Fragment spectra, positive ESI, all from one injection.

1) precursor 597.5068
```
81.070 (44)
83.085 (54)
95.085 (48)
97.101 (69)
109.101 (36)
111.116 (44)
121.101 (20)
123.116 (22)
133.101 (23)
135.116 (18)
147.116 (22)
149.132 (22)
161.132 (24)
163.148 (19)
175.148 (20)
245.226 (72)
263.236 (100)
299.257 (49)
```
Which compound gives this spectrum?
Ion formula C36H69O6+; adduct and structure open. RT = 428 s.
Annotated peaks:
  81.070 C6H9+
  83.085 C6H11+
  95.085 C7H11+
  97.101 C7H13+
  109.101 C8H13+
  111.116 C8H15+
  121.101 C9H13+
  123.116 C9H15+
  133.101 C10H13+
  135.116 C10H15+
  147.116 C11H15+
  149.132 C11H17+
  161.132 C12H17+
  163.148 C12H19+
  175.148 C13H19+
  245.226 C18H29+
  263.236 C18H31O+
  299.257 C18H35O3+

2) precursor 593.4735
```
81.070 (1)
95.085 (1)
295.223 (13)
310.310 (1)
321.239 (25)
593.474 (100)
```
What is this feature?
C34H66NaO6+; most likely C34H66O6 as [M+Na]+. No structure assigned. RT = 415 s.
Annotated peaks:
  295.223 C16H32NaO3+
  321.239 C18H34NaO3+
  593.474 precursor

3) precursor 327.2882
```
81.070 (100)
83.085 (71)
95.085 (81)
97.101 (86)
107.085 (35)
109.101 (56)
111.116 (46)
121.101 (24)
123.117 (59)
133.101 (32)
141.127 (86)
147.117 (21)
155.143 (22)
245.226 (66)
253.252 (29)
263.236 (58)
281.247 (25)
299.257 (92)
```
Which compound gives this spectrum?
Level 3: related to FA 18:2 ethyl ester, with +H2O (+18.0106 Da). That gives C20H39O3+. Suggests water added: a hydrated form, or a less dehydrated ion of the same compound. The formula is firmer than the structure. RT = 411 s.
Annotated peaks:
  81.070 C6H9+
  83.085 C6H11+
  95.085 C7H11+
  97.101 C7H13+
  107.085 C8H11+
  109.101 C8H13+
  111.116 C8H15+
  121.101 C9H13+
  123.117 C9H15+
  133.101 C10H13+
  141.127 C9H17O+
  147.117 C11H15+
  155.143 C10H19O+
  245.226 C18H29+
  263.236 C18H31O+
  281.247 C18H33O2+

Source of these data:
Species: Homo sapiens
Mass spectrometer: Q Exactive
This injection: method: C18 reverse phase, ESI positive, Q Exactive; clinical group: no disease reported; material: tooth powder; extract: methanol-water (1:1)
Dataset: phase2 1000 teeth
Repository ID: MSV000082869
